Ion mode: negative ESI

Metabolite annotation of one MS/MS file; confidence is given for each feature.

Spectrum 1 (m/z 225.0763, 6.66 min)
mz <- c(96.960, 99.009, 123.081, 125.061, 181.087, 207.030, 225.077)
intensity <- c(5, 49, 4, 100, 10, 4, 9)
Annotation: Composition C11H13O5-; not identified further. Estimated probability 0.98.
Fragment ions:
- 99.009 C4H3O3-
- 123.081 C8H11O-
- 125.061 C7H9O2-
- 181.087 C10H13O3- loss of CO2
- 225.077 C11H13O5- (precursor)

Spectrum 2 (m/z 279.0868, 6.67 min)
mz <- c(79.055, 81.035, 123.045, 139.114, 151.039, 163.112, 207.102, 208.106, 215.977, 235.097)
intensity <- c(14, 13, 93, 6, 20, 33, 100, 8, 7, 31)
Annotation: Likely formula C14H16O6 ([M-H]-, ion C14H15O6-). Estimated probability 1.00.
Fragment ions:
- 79.055 C6H7-
- 81.035 C5H5O-
- 123.045 C7H7O2-
- 151.039 C8H7O3-
- 163.112 C11H15O-
- 207.102 C12H15O3- loss of C2O3
- 235.097 C13H15O4- loss of CO2

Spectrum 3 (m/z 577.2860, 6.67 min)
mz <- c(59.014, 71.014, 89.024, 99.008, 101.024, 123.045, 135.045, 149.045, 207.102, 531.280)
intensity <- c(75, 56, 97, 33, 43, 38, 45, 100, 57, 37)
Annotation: Composition C27H45O13-; not identified further. Estimated probability 1.00.
Fragment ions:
- 59.014 C2H3O2-
- 71.014 C3H3O2-
- 89.024 C3H5O3-
- 99.008 C4H3O3-
- 101.024 C4H5O3-
- 123.045 C7H7O2-
- 135.045 C8H7O2-
- 149.045 C5H9O5-
- 207.102 C12H15O3-
- 531.280 C26H43O11- loss of CH2O2

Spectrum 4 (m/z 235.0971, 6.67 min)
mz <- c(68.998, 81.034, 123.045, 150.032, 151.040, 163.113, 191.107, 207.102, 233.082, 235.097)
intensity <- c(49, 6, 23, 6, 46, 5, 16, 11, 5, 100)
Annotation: Composition C13H15O4-; not identified further. Class: Organooxygen compounds. Estimated probability 1.00. May be an in-source fragment of 2.
Fragment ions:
- 68.998 C3HO2-
- 81.034 C5H5O-
- 123.045 C7H7O2-
- 150.032 C8H6O3-•
- 151.040 C8H7O3- loss of C5H8O
- 163.113 C11H15O- loss of C2O3
- 191.107 C12H15O2- loss of CO2
- 207.102 C12H15O3- loss of CO
- 235.097 C13H15O4- (precursor)

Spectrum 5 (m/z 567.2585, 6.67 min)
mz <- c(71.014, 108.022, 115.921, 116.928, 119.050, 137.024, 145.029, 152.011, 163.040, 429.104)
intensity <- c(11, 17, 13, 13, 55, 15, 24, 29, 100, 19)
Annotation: Formula only (level 4): C32H40O9, [M-H]-.
Fragment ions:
- 71.014 C3H3O2-
- 108.022 C6H4O2-•
- 119.050 C8H7O-
- 137.024 C7H5O3-
- 145.029 C9H5O2-
- 152.011 C7H4O4-•
- 163.040 C9H7O3-

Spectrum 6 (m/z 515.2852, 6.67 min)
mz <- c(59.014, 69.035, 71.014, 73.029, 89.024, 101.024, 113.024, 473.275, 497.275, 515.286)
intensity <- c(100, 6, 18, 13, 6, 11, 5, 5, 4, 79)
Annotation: Composition C26H43O10-; not identified further. Estimated probability 0.91.
Fragment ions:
- 59.014 C2H3O2-
- 69.035 C4H5O-
- 71.014 C3H3O2-
- 73.029 C3H5O2-
- 89.024 C3H5O3-
- 101.024 C4H5O3-
- 113.024 C5H5O3-
- 473.275 C24H41O9- loss of C2H2O
- 497.275 C26H41O9- loss of H2O
- 515.286 C26H43O10- (precursor)

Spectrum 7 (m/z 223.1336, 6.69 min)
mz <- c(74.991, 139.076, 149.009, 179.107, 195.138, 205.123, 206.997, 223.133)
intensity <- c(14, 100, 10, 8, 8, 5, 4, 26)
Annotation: Likely formula C13H20O3 ([M-H]-, ion C13H19O3-). Estimated probability 0.98.
Chance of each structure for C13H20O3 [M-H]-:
- 11% 5,5-dimethyl-2-(3-methylbutanoyl)cyclohexane-1,3-dione, CC(C)CC(=O)C1C(=O)CC(C)(C)CC1=O
- 5% CC(C)CC(O)=C1C(=O)CC(C)(C)CC1=O
- 84% something else
Fragment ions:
- 139.076 C8H11O2- loss of C5H8O
- 179.107 C11H15O2- loss of C2H4O
- 195.138 C12H19O2- loss of CO
- 205.123 C13H17O2- loss of H2O
- 223.133 C13H19O3- (precursor)

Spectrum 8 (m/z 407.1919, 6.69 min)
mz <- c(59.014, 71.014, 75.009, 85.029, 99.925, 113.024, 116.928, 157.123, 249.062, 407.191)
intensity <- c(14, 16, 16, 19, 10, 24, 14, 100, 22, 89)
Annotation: Composition C18H31O10-; not identified further. Class: Fatty Acyls. Estimated probability 0.99.
Fragment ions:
- 59.014 C2H3O2-
- 71.014 C3H3O2-
- 75.009 C2H3O3-
- 85.029 C4H5O2-
- 113.024 C5H5O3-
- 157.123 C9H17O2-
- 249.062 C9H13O8-
- 407.191 C18H31O10- (precursor)

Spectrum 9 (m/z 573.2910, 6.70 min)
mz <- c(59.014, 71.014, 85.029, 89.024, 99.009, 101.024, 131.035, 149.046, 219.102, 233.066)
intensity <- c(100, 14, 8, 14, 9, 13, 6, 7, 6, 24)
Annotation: Tentative composition C28H45O12-. Estimated probability 0.88.
Fragment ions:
- 59.014 C2H3O2-
- 71.014 C3H3O2-
- 85.029 C4H5O2-
- 89.024 C3H5O3-
- 99.009 C4H3O3-
- 101.024 C4H5O3-
- 131.035 C5H7O4-
- 149.046 C5H9O5-
- 219.102 C13H15O3-
- 233.066 C9H13O7-

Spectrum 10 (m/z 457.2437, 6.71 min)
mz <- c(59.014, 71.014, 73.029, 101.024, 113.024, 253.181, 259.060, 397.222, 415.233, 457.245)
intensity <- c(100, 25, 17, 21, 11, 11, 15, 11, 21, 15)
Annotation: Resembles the [M+HCOO]- spectrum of a known compound (CC1=CC2C(CC1OC1OC(CO)C(O)C(O)C1O)C(C)CC(=O)C2C(C)C, m/z 443.2287); the precursor differs by +CH2. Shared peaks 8, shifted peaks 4. That gives C22H36O7 ([M+HCOO]-). The scaffold is a hypothesis.
Fragment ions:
- 59.014 C2H3O2-
- 71.014 C3H3O2-
- 73.029 C3H5O2-
- 101.024 C4H5O3-
- 113.024 C5H5O3-
- 397.222 C21H33O7- loss of C2H4O2
- 457.245 C23H37O9- (precursor)

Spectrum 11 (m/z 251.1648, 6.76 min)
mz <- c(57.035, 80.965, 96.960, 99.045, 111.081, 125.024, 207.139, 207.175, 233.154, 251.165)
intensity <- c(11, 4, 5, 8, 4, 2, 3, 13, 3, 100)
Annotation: Composition C15H23O3-; not identified further. Estimated probability 1.00.
Fragment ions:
- 57.035 C3H5O-
- 99.045 C5H7O2-
- 111.081 C7H11O-
- 125.024 C6H5O3-
- 207.139 C13H19O2- loss of C2H4O
- 207.175 C14H23O- loss of CO2
- 233.154 C15H21O2- loss of H2O
- 251.165 C15H23O3- (precursor)

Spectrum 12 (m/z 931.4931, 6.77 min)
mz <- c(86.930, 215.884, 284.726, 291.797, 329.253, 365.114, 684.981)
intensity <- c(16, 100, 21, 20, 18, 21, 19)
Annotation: No confident match or formula.

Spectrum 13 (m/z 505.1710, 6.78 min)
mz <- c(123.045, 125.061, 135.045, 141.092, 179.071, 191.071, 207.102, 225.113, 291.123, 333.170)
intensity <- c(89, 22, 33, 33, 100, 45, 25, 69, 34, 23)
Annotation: Likely formula C25H30O11 ([M-H]-, ion C25H29O11-). Estimated probability 0.73.
Fragment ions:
- 123.045 C7H7O2-
- 125.061 C7H9O2-
- 135.045 C8H7O2-
- 141.092 C8H13O2-
- 179.071 C10H11O3-
- 191.071 C11H11O3-
- 207.102 C12H15O3-
- 225.113 C12H17O4-
- 291.123 C16H19O5-
- 333.170 C19H25O5-

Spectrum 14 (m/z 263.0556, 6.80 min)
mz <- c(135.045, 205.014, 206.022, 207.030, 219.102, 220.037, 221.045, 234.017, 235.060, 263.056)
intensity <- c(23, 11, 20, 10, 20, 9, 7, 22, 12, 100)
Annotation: Composition C13H11O6-; not identified further. Estimated probability 1.00.
Fragment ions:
- 135.045 C8H7O2-
- 206.022 C10H6O5-•
- 207.030 C10H7O5- loss of C3H4O
- 220.037 C11H8O5-•
- 221.045 C11H9O5- loss of C2H2O
- 234.017 C11H6O6-•
- 235.060 C12H11O5- loss of CO
- 263.056 C13H11O6- (precursor)

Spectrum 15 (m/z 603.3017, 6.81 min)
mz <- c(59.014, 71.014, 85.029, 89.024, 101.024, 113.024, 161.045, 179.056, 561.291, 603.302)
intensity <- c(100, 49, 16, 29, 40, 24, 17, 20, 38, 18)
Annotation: Likely formula C29H48O13 ([M-H]-, ion C29H47O13-). Estimated probability 0.94.
Fragment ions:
- 59.014 C2H3O2-
- 71.014 C3H3O2-
- 85.029 C4H5O2-
- 89.024 C3H5O3-
- 101.024 C4H5O3-
- 113.024 C5H5O3-
- 161.045 C6H9O5-
- 179.056 C6H11O6-
- 561.291 C27H45O12- loss of C2H2O
- 603.302 C29H47O13- (precursor)

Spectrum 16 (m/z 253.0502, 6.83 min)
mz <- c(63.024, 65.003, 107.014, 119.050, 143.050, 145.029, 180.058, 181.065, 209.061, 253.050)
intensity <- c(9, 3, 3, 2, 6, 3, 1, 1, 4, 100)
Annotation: Putatively Chrysin (C15H10O4, [M-H]-): O=c1cc(-c2ccccc2)oc2cc(O)cc(O)c12.
Fragment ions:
- 63.024 C5H3-
- 65.003 C4HO-
- 145.029 C9H5O2-
- 180.058 C13H8O-•
- 181.065 C13H9O- loss of C2O3
- 209.061 C14H9O2- loss of CO2
- 253.050 C15H9O4- (precursor)

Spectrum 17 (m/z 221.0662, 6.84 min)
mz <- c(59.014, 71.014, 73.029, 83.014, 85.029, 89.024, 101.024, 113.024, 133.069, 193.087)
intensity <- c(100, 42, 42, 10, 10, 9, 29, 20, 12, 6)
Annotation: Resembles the [M+HCOO]- spectrum of Rhamnose (CC(O)C(O)C(O)C(O)C=O, m/z 209.0667); the precursor differs by +C. 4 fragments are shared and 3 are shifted. That gives C7H12O5 ([M+HCOO]-). The scaffold is a hypothesis.
Fragment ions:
- 59.014 C2H3O2-
- 71.014 C3H3O2-
- 73.029 C3H5O2-
- 83.014 C4H3O2-
- 85.029 C4H5O2-
- 89.024 C3H5O3-
- 101.024 C4H5O3-
- 113.024 C5H5O3-

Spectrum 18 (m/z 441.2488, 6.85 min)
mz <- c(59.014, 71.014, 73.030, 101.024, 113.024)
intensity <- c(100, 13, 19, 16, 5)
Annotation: Composition C23H37O8-; not identified further. Estimated probability 0.98.
Fragment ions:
- 59.014 C2H3O2-
- 71.014 C3H3O2-
- 73.030 C3H5O2-
- 101.024 C4H5O3-
- 113.024 C5H5O3-

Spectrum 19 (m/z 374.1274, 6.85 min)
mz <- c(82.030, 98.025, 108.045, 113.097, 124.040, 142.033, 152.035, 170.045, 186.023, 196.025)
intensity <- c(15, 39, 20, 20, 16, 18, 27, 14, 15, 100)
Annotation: Ion C16H24NO7S-; neutral C16H25NO7S, RDBE 5; structure open.
Fragment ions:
- 82.030 C4H4NO-
- 98.025 C4H4NO2-
- 108.045 C6H6NO-
- 113.097 C7H13O-
- 124.040 C6H6NO2-
- 142.033 C6H8NOS-
- 152.035 C7H6NO3-
- 170.045 C7H8NO4-
- 186.023 C7H8NO3S-
- 196.025 C8H6NO5-

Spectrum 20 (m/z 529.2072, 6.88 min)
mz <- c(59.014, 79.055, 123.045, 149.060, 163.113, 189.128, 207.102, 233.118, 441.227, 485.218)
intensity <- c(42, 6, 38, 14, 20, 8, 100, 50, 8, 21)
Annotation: Composition C28H33O10-; not identified further. Estimated probability 0.91.
Fragment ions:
- 59.014 C2H3O2-
- 79.055 C6H7-
- 123.045 C7H7O2-
- 149.060 C9H9O2-
- 163.113 C11H15O-
- 189.128 C13H17O-
- 207.102 C12H15O3-
- 233.118 C14H17O3-
- 441.227 C26H33O6- loss of C2O4
- 485.218 C27H33O8- loss of CO2

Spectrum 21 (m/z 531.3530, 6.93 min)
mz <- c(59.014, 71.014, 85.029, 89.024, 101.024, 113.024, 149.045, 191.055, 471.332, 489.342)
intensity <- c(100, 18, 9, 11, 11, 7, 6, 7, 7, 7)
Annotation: Likely formula C28H52O9 ([M-H]-, ion C28H51O9-). Estimated probability 0.96.
Fragment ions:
- 59.014 C2H3O2-
- 71.014 C3H3O2-
- 85.029 C4H5O2-
- 89.024 C3H5O3-
- 101.024 C4H5O3-
- 113.024 C5H5O3-
- 149.045 C5H9O5-
- 191.055 C7H11O6-
- 471.332 C26H47O7- loss of C2H4O2
- 489.342 C26H49O8- loss of C2H2O

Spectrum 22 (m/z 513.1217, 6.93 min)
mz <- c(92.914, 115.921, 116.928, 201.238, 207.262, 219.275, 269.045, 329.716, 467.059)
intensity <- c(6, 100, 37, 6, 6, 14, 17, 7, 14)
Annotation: Unknown.

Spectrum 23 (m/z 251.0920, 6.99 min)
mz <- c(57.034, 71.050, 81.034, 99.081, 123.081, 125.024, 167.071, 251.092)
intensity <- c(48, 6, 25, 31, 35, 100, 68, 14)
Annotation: Likely formula C13H16O5 ([M-H]-, ion C13H15O5-). Estimated probability 0.99.
Fragment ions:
- 57.034 C3H5O-
- 71.050 C4H7O-
- 81.034 C5H5O-
- 99.081 C6H11O-
- 123.081 C8H11O-
- 125.024 C6H5O3-
- 167.071 C9H11O3- loss of C4H4O2
- 251.092 C13H15O5- (precursor)

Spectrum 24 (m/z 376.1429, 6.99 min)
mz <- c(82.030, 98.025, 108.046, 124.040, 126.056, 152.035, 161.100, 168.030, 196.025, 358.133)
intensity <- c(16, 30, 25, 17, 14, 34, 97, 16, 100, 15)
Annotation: The ion is best explained as C16H26NO7S-.
Fragment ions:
- 82.030 C4H4NO-
- 98.025 C4H4NO2-
- 108.046 C6H6NO-
- 124.040 C6H6NO2-
- 126.056 C6H8NO2-
- 152.035 C7H6NO3-
- 161.100 C8H17OS-
- 168.030 C7H6NO4-
- 196.025 C8H6NO5-
- 358.133 C16H24NO6S- loss of H2O

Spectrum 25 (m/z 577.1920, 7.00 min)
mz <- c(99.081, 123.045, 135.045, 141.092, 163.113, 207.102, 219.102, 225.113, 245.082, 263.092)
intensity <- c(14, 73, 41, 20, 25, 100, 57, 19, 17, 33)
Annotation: Tentative composition C28H33O13-. Estimated probability 0.76.
Fragment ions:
- 99.081 C6H11O-
- 123.045 C7H7O2-
- 135.045 C8H7O2-
- 141.092 C8H13O2-
- 163.113 C11H15O-
- 207.102 C12H15O3-
- 219.102 C13H15O3-
- 225.113 C12H17O4-
- 245.082 C14H13O4-
- 263.092 C14H15O5-

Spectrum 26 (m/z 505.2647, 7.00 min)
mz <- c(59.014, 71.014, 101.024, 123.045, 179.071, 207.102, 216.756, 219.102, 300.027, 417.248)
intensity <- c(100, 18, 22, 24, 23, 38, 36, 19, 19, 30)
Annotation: Composition C24H41O11-; not identified further. Estimated probability 0.97.
Fragment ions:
- 59.014 C2H3O2-
- 71.014 C3H3O2-
- 101.024 C4H5O3-
- 123.045 C7H7O2-
- 179.071 C10H11O3-
- 207.102 C12H15O3-
- 219.102 C13H15O3-
- 417.248 C21H37O8- loss of C3H4O3

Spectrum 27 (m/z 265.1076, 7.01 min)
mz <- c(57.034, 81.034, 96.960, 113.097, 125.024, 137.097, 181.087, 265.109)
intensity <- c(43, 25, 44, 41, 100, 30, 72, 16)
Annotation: Likely formula C14H18O5 ([M-H]-, ion C14H17O5-). Class: Organooxygen compounds. Estimated probability 0.90.
Chance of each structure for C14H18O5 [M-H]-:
- 7% 1-(3-acetyl-2,4,6-trihydroxyphenyl)-4-methylpentan-1-one, CC(=O)c1c(O)cc(O)c(C(=O)CCC(C)C)c1O
- 4% CCCCCC(=O)CC(=O)c1c(O)cc(C)oc1=O (in silico)
- 89% something else
Fragment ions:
- 57.034 C3H5O-
- 81.034 C5H5O-
- 113.097 C7H13O-
- 125.024 C6H5O3-
- 137.097 C9H13O-
- 181.087 C10H13O3- loss of C4H4O2
- 265.109 C14H17O5- (precursor)

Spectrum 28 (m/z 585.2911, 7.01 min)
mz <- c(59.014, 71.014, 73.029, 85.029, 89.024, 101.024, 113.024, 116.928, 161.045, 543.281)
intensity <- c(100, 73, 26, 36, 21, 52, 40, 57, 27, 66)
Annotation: Composition C29H45O12-; not identified further. Estimated probability 1.00.
Fragment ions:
- 59.014 C2H3O2-
- 71.014 C3H3O2-
- 73.029 C3H5O2-
- 85.029 C4H5O2-
- 89.024 C3H5O3-
- 101.024 C4H5O3-
- 113.024 C5H5O3-
- 161.045 C6H9O5-
- 543.281 C27H43O11- loss of C2H2O

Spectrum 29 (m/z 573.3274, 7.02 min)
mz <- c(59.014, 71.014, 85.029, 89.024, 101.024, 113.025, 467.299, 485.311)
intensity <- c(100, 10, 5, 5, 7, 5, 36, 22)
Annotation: Likely formula C28H48O9 ([M+HCOO]-, ion C29H49O11-). Estimated probability 0.96.
Fragment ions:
- 59.014 C2H3O2-
- 71.014 C3H3O2-
- 85.029 C4H5O2-
- 89.024 C3H5O3-
- 101.024 C4H5O3-
- 113.025 C5H5O3-
- 467.299 C26H43O7-
- 485.311 C26H45O8- loss of C3H4O3

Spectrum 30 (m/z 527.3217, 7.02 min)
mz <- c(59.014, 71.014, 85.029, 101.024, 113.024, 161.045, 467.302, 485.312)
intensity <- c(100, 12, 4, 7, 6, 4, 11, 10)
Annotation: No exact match. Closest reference: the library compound, CC1(O)CC23CCC4C(C)(C)C(OC5OC(CO)C(O)C(O)C5O)CCC4(C)C2CCC1C3 ([M+HCOO]- 513.3069), shifted by +14.0157 (+CH2). 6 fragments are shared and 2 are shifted. Formula C27H46O7, [M+HCOO]-. Likely change: one more CH2 (methylated form or homolog).
Fragment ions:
- 59.014 C2H3O2-
- 71.014 C3H3O2-
- 85.029 C4H5O2-
- 101.024 C4H5O3-
- 113.024 C5H5O3-
- 161.045 C6H9O5-
- 467.302 C26H43O7- loss of C2H4O2

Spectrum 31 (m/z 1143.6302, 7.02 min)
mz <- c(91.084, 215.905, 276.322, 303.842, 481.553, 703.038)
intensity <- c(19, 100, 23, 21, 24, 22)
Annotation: Unknown.

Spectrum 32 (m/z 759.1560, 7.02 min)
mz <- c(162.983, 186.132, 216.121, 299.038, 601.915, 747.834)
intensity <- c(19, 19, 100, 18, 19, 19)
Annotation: No confident match or formula.

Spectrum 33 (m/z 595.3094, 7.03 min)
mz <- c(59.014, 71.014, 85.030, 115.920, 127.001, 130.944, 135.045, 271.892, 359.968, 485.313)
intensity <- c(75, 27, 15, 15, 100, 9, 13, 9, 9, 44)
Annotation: Composition C29H48NaO11-; not identified further. Another ion of the same compound would help confirm this. Estimated probability 0.90.
Fragment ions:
- 59.014 C2H3O2-
- 71.014 C3H3O2-
- 85.030 C4H5O2-
- 127.001 C3H4NaO4-
- 135.045 C8H7O2-

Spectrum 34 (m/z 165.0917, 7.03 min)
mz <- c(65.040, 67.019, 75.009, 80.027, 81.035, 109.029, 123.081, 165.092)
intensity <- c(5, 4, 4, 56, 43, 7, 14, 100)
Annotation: Likely formula C10H14O2 ([M-H]-, ion C10H13O2-). Estimated probability 0.99.
Chance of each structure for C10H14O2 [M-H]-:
- 21% 6-Pentyl-2H-pyran-2-one, CCCCCc1cccc(=O)o1
- 6% 1-(furan-2-yl)hexan-2-one, CCCCC(=O)Cc1ccco1
- 4% 4-Butylresorcinol, CCCCc1ccc(O)cc1O
- 4% 3-methyl-1-(5-methylfuran-3-yl)butan-1-one, Cc1cc(C(=O)CC(C)C)co1
- 3% 1-(furan-2-yl)-4-methylpentan-2-one, CC(C)CC(=O)Cc1ccco1
- 62% something else
Fragment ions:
- 65.040 C5H5-
- 67.019 C4H3O- loss of C6H10O
- 80.027 C5H4O-•
- 81.035 C5H5O- loss of C5H8O
- 109.029 C6H5O2- loss of C4H8
- 123.081 C8H11O- loss of C2H2O
- 165.092 C10H13O2- (precursor)

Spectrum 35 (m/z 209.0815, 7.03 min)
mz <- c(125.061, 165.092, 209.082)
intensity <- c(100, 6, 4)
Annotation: Likely formula C11H14O4 ([M-H]-, ion C11H13O4-). Class: Organooxygen compounds. Estimated probability 1.00.
Fragment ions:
- 125.061 C7H9O2- loss of C4H4O2
- 165.092 C10H13O2- loss of CO2
- 209.082 C11H13O4- (precursor)

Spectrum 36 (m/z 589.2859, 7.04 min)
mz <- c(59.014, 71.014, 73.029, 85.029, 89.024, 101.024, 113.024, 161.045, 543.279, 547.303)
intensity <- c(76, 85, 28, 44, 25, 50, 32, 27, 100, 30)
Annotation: Composition C28H45O13-; not identified further. Estimated probability 0.98.
Fragment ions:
- 59.014 C2H3O2-
- 71.014 C3H3O2-
- 73.029 C3H5O2-
- 85.029 C4H5O2-
- 89.024 C3H5O3-
- 101.024 C4H5O3-
- 113.024 C5H5O3-
- 161.045 C6H9O5-
- 543.279 C27H43O11- loss of CH2O2

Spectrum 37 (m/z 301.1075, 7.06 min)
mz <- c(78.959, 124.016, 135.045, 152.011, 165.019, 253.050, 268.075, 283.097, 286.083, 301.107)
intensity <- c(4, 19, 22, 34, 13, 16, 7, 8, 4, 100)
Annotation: Level 3: C17H18O5 | [M-H]- | 1-(2,6-Dihydroxy-4-methoxyphenyl)-3-(4-methoxyphenyl)-1-propanone or isomer | COc1ccc(CCC(=O)c2c(O)cc(OC)cc2O)cc1. Class: Linear 1,3-diarylpropanoids.
Fragment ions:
- 124.016 C6H4O3-•
- 152.011 C7H4O4-•
- 165.019 C8H5O4-
- 253.050 C15H9O4- loss of C2H8O
- 283.097 C17H15O4- loss of H2O
- 286.083 C16H14O5-•
- 301.107 C17H17O5- (precursor)

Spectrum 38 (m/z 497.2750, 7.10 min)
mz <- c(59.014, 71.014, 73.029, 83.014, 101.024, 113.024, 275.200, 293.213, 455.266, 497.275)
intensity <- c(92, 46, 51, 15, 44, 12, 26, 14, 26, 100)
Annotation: Composition C26H41O9-; not identified further. Estimated probability 0.98.
Fragment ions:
- 59.014 C2H3O2-
- 71.014 C3H3O2-
- 73.029 C3H5O2-
- 83.014 C4H3O2-
- 101.024 C4H5O3-
- 113.024 C5H5O3-
- 275.200 C18H27O2-
- 497.275 C26H41O9- (precursor)
